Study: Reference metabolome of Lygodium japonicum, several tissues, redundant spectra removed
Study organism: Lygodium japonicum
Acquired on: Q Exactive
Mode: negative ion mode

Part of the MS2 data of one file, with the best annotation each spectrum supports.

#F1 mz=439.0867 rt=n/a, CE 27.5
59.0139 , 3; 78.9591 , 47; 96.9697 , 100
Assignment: Likely formula C12H25O15P ([M-H]-, ion C12H24O15P-). (p = 0.98).
Assigned peaks: 96.9697 = H2O4P- | 78.9591 = O3P-
Chance of each structure for C12H25O15P [M-H]-: O=P(O)(O)OC(O)C(O)C(O)C(O)C(O)COC1OC(CO)C(O)C(O)C1O (in silico), p=0.07 | O=P(O)(O)OCC(O)C(O)C(O)C(O)C(O)OCC1OC(O)C(O)C(O)C1O (in silico), p=0.03 | not listed, p=0.90

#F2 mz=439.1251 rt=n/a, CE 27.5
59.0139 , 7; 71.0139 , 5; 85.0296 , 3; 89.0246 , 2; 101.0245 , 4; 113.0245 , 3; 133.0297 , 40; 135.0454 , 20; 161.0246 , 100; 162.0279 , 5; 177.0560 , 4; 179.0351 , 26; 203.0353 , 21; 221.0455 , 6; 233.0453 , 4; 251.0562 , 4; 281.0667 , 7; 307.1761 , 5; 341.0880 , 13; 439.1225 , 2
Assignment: Likely formula C20H24O11 ([M-H]-, ion C20H23O11-). Class: Cinnamic acids and derivatives. (p = 1.00).
Assigned peaks: 439.1225 = C20H23O11- precursor | 341.0880 = C15H17O9- loss of C5H6O2 | 281.0667 = C13H13O7- | 233.0453 = C12H9O5- | 221.0455 = C11H9O5- | 203.0353 = C11H7O4- | 179.0351 = C9H7O4- | 161.0246 = C9H5O3- | 135.0454 = C8H7O2- | 133.0297 = C8H5O2- | 101.0245 = C4H5O3- | 71.0139 = C3H3O2- | 59.0139 = C2H3O2-

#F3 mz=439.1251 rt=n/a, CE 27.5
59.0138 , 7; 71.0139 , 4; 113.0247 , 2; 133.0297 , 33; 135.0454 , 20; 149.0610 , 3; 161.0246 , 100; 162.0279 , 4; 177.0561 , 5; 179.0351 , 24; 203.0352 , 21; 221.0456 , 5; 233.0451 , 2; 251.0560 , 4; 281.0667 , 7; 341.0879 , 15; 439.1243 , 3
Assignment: Likely formula C20H24O11 ([M-H]-, ion C20H23O11-). (p = 1.00).
Assigned peaks: 439.1243 = C20H23O11- precursor | 341.0879 = C15H17O9- loss of C5H6O2 | 281.0667 = C13H13O7- | 221.0456 = C11H9O5- | 203.0352 = C11H7O4- | 179.0351 = C9H7O4- | 177.0561 = C10H9O3- | 161.0246 = C9H5O3- | 135.0454 = C8H7O2- | 133.0297 = C8H5O2- | 71.0139 = C3H3O2- | 59.0138 = C2H3O2-

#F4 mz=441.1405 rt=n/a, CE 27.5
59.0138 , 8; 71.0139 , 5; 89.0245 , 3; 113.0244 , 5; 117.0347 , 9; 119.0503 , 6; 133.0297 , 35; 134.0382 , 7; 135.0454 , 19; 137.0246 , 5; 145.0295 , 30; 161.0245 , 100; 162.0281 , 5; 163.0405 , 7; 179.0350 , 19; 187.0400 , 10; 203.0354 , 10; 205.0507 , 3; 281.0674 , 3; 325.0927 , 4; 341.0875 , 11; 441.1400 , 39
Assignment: Likely formula C20H26O11 ([M-H]-, ion C20H25O11-). Class: Fatty Acyls. (p = 0.97).
Assigned peaks: 441.1400 = C20H25O11- precursor | 325.0927 = C15H17O8- | 203.0354 = C11H7O4- | 187.0400 = C11H7O3- | 179.0350 = C9H7O4- | 163.0405 = C9H7O3- | 161.0245 = C9H5O3- | 145.0295 = C9H5O2- | 137.0246 = C7H5O3- | 135.0454 = C8H7O2- | 133.0297 = C8H5O2- | 119.0503 = C8H7O- | 117.0347 = C8H5O- | 113.0244 = C5H5O3- | 71.0139 = C3H3O2- | 59.0138 = C2H3O2-

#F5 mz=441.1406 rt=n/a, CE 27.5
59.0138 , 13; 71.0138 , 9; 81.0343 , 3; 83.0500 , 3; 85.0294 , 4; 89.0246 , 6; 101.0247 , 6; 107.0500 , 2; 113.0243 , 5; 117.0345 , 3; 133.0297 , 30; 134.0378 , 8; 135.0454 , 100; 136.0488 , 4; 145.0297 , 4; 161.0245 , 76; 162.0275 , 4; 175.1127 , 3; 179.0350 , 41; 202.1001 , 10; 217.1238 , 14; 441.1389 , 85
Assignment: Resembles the [M-H]- spectrum of Regaloside C (O=C(C=Cc1ccc(O)c(O)c1)OCC(O)COC1OC(CO)C(O)C(O)C1O, m/z 415.1246); the precursor differs by +C2H2. Ion C20H25O11-, neutral C20H26O11. Probably C2H2 more (two carbons and a double bond); the site is not known. The scaffold is a hypothesis.
Assigned peaks: 441.1389 = C20H25O11- precursor | 179.0350 = C9H7O4- | 161.0245 = C9H5O3- | 135.0454 = C8H7O2- | 133.0297 = C8H5O2- | 117.0345 = C8H5O- | 113.0243 = C5H5O3- | 107.0500 = C7H7O- | 101.0247 = C4H5O3- | 89.0246 = C3H5O3- | 85.0294 = C4H5O2- | 81.0343 = C5H5O- | 71.0138 = C3H3O2- | 59.0138 = C2H3O2-
